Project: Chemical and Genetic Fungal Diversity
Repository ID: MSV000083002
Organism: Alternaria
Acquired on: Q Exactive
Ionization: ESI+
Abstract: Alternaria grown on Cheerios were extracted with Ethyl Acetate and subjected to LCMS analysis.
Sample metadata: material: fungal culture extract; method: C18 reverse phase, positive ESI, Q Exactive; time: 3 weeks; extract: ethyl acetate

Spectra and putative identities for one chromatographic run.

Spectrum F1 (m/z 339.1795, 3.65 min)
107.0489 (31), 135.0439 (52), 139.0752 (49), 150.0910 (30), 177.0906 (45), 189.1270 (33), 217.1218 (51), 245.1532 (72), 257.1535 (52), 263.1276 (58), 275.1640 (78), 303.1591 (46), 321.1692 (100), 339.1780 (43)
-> Precursor ion composition C18H27O6+; no structure assigned.
Peak assignments: 339.1780 precursor | 321.1692 C18H25O5+ (H2O lost) | 303.1591 C18H23O4+ (2 H2O lost) | 275.1640 C17H23O3+ (CH2O2 + H2O lost) | 263.1276 C15H19O4+ (C3H8O2 lost) | 257.1535 C17H21O2+ (CH6O4 lost) | 245.1532 C16H21O2+ (C2H6O4 lost) | 217.1218 C14H17O2+ | 189.1270 C13H17O+ | 177.0906 C11H13O2+ | 139.0752 C8H11O2+ | 135.0439 C8H7O2+ | 107.0489 C7H7O+

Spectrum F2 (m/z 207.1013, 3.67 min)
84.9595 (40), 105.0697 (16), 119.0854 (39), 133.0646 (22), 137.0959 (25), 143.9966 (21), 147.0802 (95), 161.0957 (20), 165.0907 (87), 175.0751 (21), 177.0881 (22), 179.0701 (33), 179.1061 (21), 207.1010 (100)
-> Ion formula C12H15O3+; adduct and structure open.
Peak assignments: 207.1010 precursor | 179.1061 C11H15O2+ (CO lost) | 179.0701 C10H11O3+ (C2H4 lost) | 175.0751 C11H11O2+ (CH4O lost) | 165.0907 C10H13O2+ (C2H2O lost) | 161.0957 C11H13O+ (CH2O2 lost) | 147.0802 C10H11O+ (C2H4O2 lost) | 137.0959 C9H13O+ (C3H2O2 lost) | 133.0646 C9H9O+ (C3H6O2 lost) | 119.0854 C9H11+ (C3H4O3 lost) | 105.0697 C8H9+

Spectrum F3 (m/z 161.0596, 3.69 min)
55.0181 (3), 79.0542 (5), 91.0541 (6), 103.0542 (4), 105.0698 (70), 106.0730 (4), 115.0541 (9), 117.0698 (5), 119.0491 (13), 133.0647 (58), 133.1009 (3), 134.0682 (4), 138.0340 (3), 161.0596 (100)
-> Ion formula C10H9O2+; adduct and structure open.
Peak assignments: 161.0596 precursor | 133.0647 C9H9O+ (CO lost) | 119.0491 C8H7O+ (C2H2O lost) | 117.0698 C9H9+ (CO2 lost) | 115.0541 C9H7+ (CH2O2 lost) | 105.0698 C8H9+ (C2O2 lost) | 103.0542 C8H7+ (C2H2O2 lost) | 91.0541 C7H7+ (C3H2O2 lost) | 79.0542 C6H7+ (C4H2O2 lost) | 55.0181 C3H3O+

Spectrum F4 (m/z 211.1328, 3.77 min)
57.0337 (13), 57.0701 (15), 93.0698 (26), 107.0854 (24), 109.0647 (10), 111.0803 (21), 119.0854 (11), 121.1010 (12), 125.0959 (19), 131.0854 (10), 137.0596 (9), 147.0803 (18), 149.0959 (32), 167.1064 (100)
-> Ion formula C12H19O3+; adduct and structure open.
Peak assignments: 167.1064 C10H15O2+ (C2H4O lost) | 149.0959 C10H13O+ (C2H6O2 lost) | 147.0803 C10H11O+ (C2H8O2 lost) | 137.0596 C8H9O2+ (C4H10O lost) | 131.0854 C10H11+ (C2H8O3 lost) | 125.0959 C8H13O+ (C4H6O2 lost) | 121.1010 C9H13+ (C3H6O3 lost) | 119.0854 C9H11+ (C3H8O3 lost) | 111.0803 C7H11O+ | 109.0647 C7H9O+ | 107.0854 C8H11+ | 93.0698 C7H9+ | 57.0701 C4H9+ | 57.0337 C3H5O+

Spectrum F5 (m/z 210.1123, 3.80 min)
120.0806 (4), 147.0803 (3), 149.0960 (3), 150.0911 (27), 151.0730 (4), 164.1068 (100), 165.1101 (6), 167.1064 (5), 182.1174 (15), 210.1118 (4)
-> Ion formula C11H16NO3+; adduct and structure open.
Peak assignments: 210.1118 precursor | 182.1174 C10H16NO2+ (CO lost) | 167.1064 C10H15O2+ (HNCO lost) | 164.1068 C10H14NO+ (CH2O2 lost) | 150.0911 C9H12NO+ (C2H4O2 lost)

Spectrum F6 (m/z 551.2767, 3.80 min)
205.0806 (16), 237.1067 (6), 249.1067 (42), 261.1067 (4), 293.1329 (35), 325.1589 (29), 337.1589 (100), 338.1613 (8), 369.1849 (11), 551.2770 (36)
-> Not annotated.

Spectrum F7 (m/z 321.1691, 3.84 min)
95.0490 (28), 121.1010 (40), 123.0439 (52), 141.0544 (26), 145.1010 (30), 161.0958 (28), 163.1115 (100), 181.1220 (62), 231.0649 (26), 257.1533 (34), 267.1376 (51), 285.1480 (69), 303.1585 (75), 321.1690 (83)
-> Likely formula C18H24O5 ([M+H]+, ion C18H25O5+).
Peak assignments: 321.1690 precursor | 303.1585 C18H23O4+ (H2O lost) | 285.1480 C18H21O3+ (2 H2O lost) | 267.1376 C18H19O2+ (3 H2O lost) | 257.1533 C17H21O2+ (CH2O2 + H2O lost) | 181.1220 C11H17O2+ | 163.1115 C11H15O+ | 161.0958 C11H13O+ | 145.1010 C11H13+ | 141.0544 C7H9O3+ | 123.0439 C7H7O2+ | 121.1010 C9H13+ | 95.0490 C6H7O+
Possible structures for C18H24O5 [M+H]+ (probability): CC12CCC3C(CCC4(O)C(O)C(=O)C=CC34O)C1CCC2=O (4%) | Tricycloalternarene L, CC(CCC(=O)O)C1=CCC2(C)OC3=C(CC12)C(=O)CCC3O (3%) | Tricycloalternarene a, CC(CCC(=O)O)C1=CCC2(C)OC3=C(CC12)C(=O)C(O)CC3 (3%) | something else (90%)

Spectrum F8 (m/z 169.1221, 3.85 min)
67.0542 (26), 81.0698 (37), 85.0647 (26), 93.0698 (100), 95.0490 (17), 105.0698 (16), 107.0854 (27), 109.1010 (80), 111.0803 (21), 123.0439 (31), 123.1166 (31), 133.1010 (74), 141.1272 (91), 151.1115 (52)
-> Ion formula C10H17O2+; adduct and structure open.
Peak assignments: 151.1115 C10H15O+ (H2O lost) | 141.1272 C9H17O+ (CO lost) | 133.1010 C10H13+ (2 H2O lost) | 123.1166 C9H15+ (CH2O2 lost) | 111.0803 C7H11O+ (C3H6O lost) | 109.1010 C8H13+ (C2H4O2 lost) | 107.0854 C8H11+ (C2H6O2 lost) | 105.0698 C8H9+ (C2H8O2 lost) | 95.0490 C6H7O+ (C4H10O lost) | 93.0698 C7H9+ (C3H8O2 lost) | 85.0647 C5H9O+ (C5H8O lost) | 81.0698 C6H9+ (C4H8O2 lost) | 67.0542 C5H7+

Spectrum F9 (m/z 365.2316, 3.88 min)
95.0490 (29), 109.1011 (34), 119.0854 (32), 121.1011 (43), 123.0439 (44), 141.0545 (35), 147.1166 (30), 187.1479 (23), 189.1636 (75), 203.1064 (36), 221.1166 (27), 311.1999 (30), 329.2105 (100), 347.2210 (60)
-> Ion formula C21H33O5+; adduct and structure open.
Peak assignments: 347.2210 C21H31O4+ (H2O lost) | 329.2105 C21H29O3+ (2 H2O lost) | 311.1999 C21H27O2+ (3 H2O lost) | 221.1166 C13H17O3+ | 203.1064 C13H15O2+ | 189.1636 C14H21+ | 187.1479 C14H19+ | 147.1166 C11H15+ | 141.0545 C7H9O3+ | 123.0439 C7H7O2+ | 121.1011 C9H13+ | 119.0854 C9H11+ | 109.1011 C8H13+ | 95.0490 C6H7O+

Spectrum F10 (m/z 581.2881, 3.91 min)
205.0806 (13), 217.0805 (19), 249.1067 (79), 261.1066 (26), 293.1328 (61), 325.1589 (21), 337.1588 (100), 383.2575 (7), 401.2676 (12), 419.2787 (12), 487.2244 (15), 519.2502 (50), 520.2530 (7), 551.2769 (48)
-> Unknown.

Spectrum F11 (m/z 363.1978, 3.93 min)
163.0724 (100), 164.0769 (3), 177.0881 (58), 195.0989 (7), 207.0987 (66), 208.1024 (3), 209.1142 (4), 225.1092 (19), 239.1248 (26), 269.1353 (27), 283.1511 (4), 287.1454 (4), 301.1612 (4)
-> Likely formula C13H26N6O6 ([M+H]+, ion C13H27N6O6+). Likely class: Organonitrogen compounds.
Peak assignments: 287.1454 C10H19N6O4+ (C3H8O2 lost) | 269.1353 C10H17N6O3+ (C3H10O3 lost) | 195.0989 C7H11N6O+ | 177.0881 C7H9N6+ | 163.0724 C6H7N6+
Possible structures for C13H26N6O6 [M+H]+ (probability): COCN(CO)c1nc(N(CO)COC)nc(N(COC)COC)n1 (46%) | COCN(COC)c1nc(N(CO)CO)nc(N(COC)COC)n1 (23%) | something else (31%)

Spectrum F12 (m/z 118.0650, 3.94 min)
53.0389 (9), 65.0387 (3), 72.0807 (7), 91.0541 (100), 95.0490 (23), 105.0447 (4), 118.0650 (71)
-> Ion formula C8H8N+; adduct and structure open.
Peak assignments: 118.0650 precursor | 91.0541 C7H7+ (HCN lost) | 53.0389 C4H5+ (C4H3N lost)

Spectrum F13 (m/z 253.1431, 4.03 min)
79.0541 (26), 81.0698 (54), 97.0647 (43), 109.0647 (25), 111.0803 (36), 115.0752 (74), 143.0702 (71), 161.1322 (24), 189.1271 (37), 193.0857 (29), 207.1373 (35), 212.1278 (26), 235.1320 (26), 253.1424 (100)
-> Ion formula C14H21O4+; adduct and structure open.
Peak assignments: 253.1424 precursor | 235.1320 C14H19O3+ (H2O lost) | 207.1373 C13H19O2+ (CH2O2 lost) | 193.0857 C11H13O3+ (C3H8O lost) | 189.1271 C13H17O+ (CH2O2 + H2O lost) | 161.1322 C12H17+ (C2H4O4 lost) | 143.0702 C7H11O3+ | 115.0752 C6H11O2+ | 111.0803 C7H11O+ | 109.0647 C7H9O+ | 97.0647 C6H9O+ | 81.0698 C6H9+ | 79.0541 C6H7+

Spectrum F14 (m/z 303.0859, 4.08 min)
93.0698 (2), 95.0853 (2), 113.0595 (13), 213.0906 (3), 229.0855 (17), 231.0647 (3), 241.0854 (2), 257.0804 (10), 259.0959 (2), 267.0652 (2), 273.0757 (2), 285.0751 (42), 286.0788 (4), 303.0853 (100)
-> Likely formula C16H14O6 ([M+H]+, ion C16H15O6+).
Peak assignments: 303.0853 precursor | 285.0751 C16H13O5+ (H2O lost) | 273.0757 C15H13O5+ (CH2O lost) | 267.0652 C16H11O4+ (2 H2O lost) | 259.0959 C15H15O4+ (CO2 lost) | 257.0804 C15H13O4+ (CH2O2 lost) | 241.0854 C15H13O3+ (CH2O3 lost) | 231.0647 C13H11O4+ (C3H4O2 lost) | 229.0855 C14H13O3+ (C2H2O3 lost) | 213.0906 C14H13O2+ (C2H2O4 lost) | 113.0595 C6H9O2+ | 93.0698 C7H9+

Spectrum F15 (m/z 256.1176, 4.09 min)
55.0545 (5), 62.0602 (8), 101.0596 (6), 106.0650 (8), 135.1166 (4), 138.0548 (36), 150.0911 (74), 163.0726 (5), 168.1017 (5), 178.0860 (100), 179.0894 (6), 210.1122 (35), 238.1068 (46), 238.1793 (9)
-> Likely formula C12H17NO5 ([M+H]+, ion C12H18NO5+).
Peak assignments: 238.1068 C12H16NO4+ (H2O lost) | 210.1122 C11H16NO3+ (CH2O2 lost) | 178.0860 C10H12NO2+ (C2H6O3 lost) | 168.1017 C9H14NO2+ (C3H4O3 lost) | 150.0911 C9H12NO+ | 138.0548 C7H8NO2+ | 135.1166 C10H15+ | 106.0650 C7H8N+ | 101.0596 C5H9O2+ | 62.0602 C2H8NO+ | 55.0545 C4H7+

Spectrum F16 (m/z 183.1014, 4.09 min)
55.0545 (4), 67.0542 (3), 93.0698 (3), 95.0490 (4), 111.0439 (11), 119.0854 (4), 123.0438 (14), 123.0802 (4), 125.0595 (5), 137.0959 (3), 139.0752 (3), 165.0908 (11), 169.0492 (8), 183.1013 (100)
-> Ion formula C10H15O3+; adduct and structure open.
Peak assignments: 183.1013 precursor | 165.0908 C10H13O2+ (H2O lost) | 139.0752 C8H11O2+ (C2H4O lost) | 137.0959 C9H13O+ (CH2O2 lost) | 125.0595 C7H9O2+ (C3H6O lost) | 123.0802 C8H11O+ (C2H4O2 lost) | 123.0438 C7H7O2+ (C3H8O lost) | 119.0854 C9H11+ (CH2O2 + H2O lost) | 111.0439 C6H7O2+ (C4H8O lost) | 95.0490 C6H7O+ (C4H8O2 lost) | 93.0698 C7H9+ (C3H6O3 lost) | 67.0542 C5H7+ | 55.0545 C4H7+

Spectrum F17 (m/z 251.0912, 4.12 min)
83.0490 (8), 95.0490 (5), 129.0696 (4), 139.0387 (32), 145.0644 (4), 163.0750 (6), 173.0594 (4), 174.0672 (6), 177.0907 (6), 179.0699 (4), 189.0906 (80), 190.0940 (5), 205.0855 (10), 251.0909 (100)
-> Likely formula C13H14O5 ([M+H]+, ion C13H15O5+).
Peak assignments: 251.0909 precursor | 205.0855 C12H13O3+ (CH2O2 lost) | 189.0906 C12H13O2+ (CH2O3 lost) | 179.0699 C10H11O3+ (C3H4O2 lost) | 177.0907 C11H13O2+ (C2H2O3 lost) | 173.0594 C11H9O2+ (C2H6O3 lost) | 163.0750 C10H11O2+ (C3H4O3 lost) | 145.0644 C10H9O+ | 139.0387 C7H7O3+ | 129.0696 C10H9+ | 95.0490 C6H7O+ | 83.0490 C5H7O+

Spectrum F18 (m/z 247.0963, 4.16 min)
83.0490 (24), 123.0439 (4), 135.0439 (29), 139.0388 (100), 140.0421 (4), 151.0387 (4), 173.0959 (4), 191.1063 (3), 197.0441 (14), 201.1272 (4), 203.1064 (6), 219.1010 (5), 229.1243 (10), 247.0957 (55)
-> Ion formula C14H15O4+; adduct and structure open.
Peak assignments: 247.0957 precursor | 219.1010 C13H15O3+ (CO lost) | 203.1064 C13H15O2+ (CO2 lost) | 139.0388 C7H7O3+ | 135.0439 C8H7O2+ | 83.0490 C5H7O+

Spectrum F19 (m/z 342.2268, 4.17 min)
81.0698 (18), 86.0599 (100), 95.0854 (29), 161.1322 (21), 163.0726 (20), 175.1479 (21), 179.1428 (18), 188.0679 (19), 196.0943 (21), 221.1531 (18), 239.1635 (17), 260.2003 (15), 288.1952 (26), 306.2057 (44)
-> Likely formula C18H31NO5 ([M+H]+, ion C18H32NO5+).
Peak assignments: 306.2057 C18H28NO3+ (2 H2O lost) | 288.1952 C18H26NO2+ (3 H2O lost) | 260.2003 C17H26NO+ (CH6O4 lost) | 239.1635 C14H23O3+ | 221.1531 C14H21O2+ | 179.1428 C12H19O+ | 175.1479 C13H19+ | 161.1322 C12H17+ | 95.0854 C7H11+ | 86.0599 C4H8NO+ | 81.0698 C6H9+

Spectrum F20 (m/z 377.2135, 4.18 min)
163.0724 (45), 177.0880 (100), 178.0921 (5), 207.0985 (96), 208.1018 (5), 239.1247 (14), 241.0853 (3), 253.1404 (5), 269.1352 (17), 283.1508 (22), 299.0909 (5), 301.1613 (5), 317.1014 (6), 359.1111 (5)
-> C14H28N6O6, [M+H]+, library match (level 2). SMILES COCN(CO)c1nc(N(COC)COC)nc(N(COC)COC)n1 No standard was run, so an isomer is possible.
Peak assignments: 301.1613 C11H21N6O4+ (C3H8O2 lost) | 283.1508 C11H19N6O3+ (C3H10O3 lost) | 207.0985 C8H11N6O+ | 177.0880 C7H9N6+ | 163.0724 C6H7N6+

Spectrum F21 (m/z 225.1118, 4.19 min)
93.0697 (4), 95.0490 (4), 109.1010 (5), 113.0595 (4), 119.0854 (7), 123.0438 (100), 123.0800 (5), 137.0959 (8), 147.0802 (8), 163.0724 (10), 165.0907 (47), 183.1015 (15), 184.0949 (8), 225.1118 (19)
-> Likely formula C12H16O4 ([M+H]+, ion C12H17O4+).
Peak assignments: 225.1118 precursor | 183.1015 C10H15O3+ (C2H2O lost) | 165.0907 C10H13O2+ (C2H4O2 lost) | 147.0802 C10H11O+ (C2H6O3 lost) | 137.0959 C9H13O+ (C3H4O3 lost) | 123.0800 C8H11O+ | 123.0438 C7H7O2+ | 119.0854 C9H11+ | 109.1010 C8H13+ | 95.0490 C6H7O+

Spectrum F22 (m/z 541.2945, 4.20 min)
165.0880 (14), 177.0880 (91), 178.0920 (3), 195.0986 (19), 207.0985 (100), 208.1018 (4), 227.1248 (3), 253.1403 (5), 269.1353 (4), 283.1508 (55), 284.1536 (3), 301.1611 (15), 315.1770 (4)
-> Not annotated.

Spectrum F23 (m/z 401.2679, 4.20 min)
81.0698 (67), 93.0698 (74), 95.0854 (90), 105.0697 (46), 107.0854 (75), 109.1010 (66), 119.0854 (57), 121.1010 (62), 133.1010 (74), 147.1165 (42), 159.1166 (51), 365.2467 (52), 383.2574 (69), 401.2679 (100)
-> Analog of terpestacin (CC1=CCC2(C)C(=O)C(=O)C(=C(C)CO)C2CCC(C)C(O)CCC(C)=CCC1); mass difference -2.0157, -H2. (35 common, 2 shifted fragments) Ion C25H37O4+, neutral C25H36O4. Probably two fewer hydrogens (one more ring or double bond); the site is not known. The formula is firmer than the structure.
Peak assignments: 401.2679 precursor | 383.2574 C25H35O3+ (H2O lost) | 365.2467 C25H33O2+ (2 H2O lost) | 159.1166 C12H15+ | 147.1165 C11H15+ | 133.1010 C10H13+ | 121.1010 C9H13+ | 119.0854 C9H11+ | 109.1010 C8H13+ | 107.0854 C8H11+ | 105.0697 C8H9+ | 95.0854 C7H11+ | 93.0698 C7H9+ | 81.0698 C6H9+

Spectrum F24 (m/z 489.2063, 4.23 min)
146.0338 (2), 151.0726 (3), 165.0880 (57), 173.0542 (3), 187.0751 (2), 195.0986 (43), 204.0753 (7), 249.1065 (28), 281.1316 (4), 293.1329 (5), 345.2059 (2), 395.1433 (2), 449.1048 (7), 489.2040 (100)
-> Not annotated.

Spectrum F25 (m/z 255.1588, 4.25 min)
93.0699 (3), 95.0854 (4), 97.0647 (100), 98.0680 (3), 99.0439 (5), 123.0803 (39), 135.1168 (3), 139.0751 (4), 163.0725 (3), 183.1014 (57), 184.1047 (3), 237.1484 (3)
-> Best ion formula, uncertain: C14H23O4+.
Peak assignments: 183.1014 C10H15O3+ (C4H8O lost) | 123.0803 C8H11O+ | 99.0439 C5H7O2+ | 97.0647 C6H9O+

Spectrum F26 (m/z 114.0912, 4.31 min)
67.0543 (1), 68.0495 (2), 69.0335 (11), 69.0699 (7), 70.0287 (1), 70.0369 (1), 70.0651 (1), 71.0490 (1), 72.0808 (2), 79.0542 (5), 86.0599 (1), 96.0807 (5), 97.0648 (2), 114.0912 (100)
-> Ion formula C6H12NO+; adduct and structure open.
Peak assignments: 114.0912 precursor | 97.0648 C6H9O+ (NH3 lost) | 96.0807 C6H10N+ (H2O lost) | 86.0599 C4H8NO+ (C2H4 lost) | 79.0542 C6H7+ (H2O + NH3 lost) | 72.0808 C4H10N+ (C2H2O lost) | 71.0490 C4H7O+ (C2H5N lost) | 70.0651 C4H8N+ (C2H4O lost) | 70.0287 C3H4NO+ (C3H8 lost) | 69.0699 C5H9+ (CH3NO lost) | 69.0335 C4H5O+ (C2H7N lost) | 68.0495 C4H6N+ (C2H6O lost) | 67.0543 C5H7+ (CH5NO lost)

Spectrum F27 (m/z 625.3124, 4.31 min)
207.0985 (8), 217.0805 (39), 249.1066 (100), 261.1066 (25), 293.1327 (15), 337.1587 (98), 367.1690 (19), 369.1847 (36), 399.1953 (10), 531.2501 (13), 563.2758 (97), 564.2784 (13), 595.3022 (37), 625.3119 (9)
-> Unknown.

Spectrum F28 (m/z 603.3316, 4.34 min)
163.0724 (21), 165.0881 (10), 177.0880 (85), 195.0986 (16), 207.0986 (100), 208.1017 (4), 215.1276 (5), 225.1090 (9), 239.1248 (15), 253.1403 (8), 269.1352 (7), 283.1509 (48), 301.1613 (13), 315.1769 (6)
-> No annotation.

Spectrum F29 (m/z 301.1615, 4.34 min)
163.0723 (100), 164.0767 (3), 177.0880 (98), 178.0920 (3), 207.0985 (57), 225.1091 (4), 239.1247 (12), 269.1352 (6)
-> Likely formula C11H20N6O4 ([M+H]+, ion C11H21N6O4+).
Peak assignments: 269.1352 C10H17N6O3+ (CH4O lost) | 239.1247 C9H15N6O2+ (C2H6O2 lost) | 225.1091 C8H13N6O2+ (C3H8O2 lost) | 207.0985 C8H11N6O+ (C3H10O3 lost) | 163.0723 C6H7N6+
Possible structures (probability): COCNc1nc(N(CO)COC)nc(N(CO)COC)n1 as [M+H-H2O]+ (18%) | COCNc1nc(NC(C)=O)nc(N(COC)COC)n1 as [M+H]+ (7%) | COCN(CO)c1nc(NCO)nc(N(COC)COC)n1 as [M+H-H2O]+ (6%) | COCNc1nc(N(C)COC)nc(N(C=O)COC)n1 as [M+H]+ (4%) | something else (65%)

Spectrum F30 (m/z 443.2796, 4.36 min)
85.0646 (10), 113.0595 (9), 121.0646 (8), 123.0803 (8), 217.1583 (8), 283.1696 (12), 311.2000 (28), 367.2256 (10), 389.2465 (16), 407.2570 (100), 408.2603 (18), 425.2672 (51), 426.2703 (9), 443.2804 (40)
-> Ion formula C27H39O5+; adduct and structure open.
Peak assignments: 443.2804 precursor | 425.2672 C27H37O4+ (H2O lost) | 407.2570 C27H35O3+ (2 H2O lost) | 389.2465 C27H33O2+ (3 H2O lost) | 367.2256 C24H31O3+ (C3H8O2 lost) | 311.2000 C21H27O2+ | 283.1696 C19H23O2+ | 217.1583 C15H21O+ | 123.0803 C8H11O+ | 121.0646 C8H9O+ | 113.0595 C6H9O2+ | 85.0646 C5H9O+
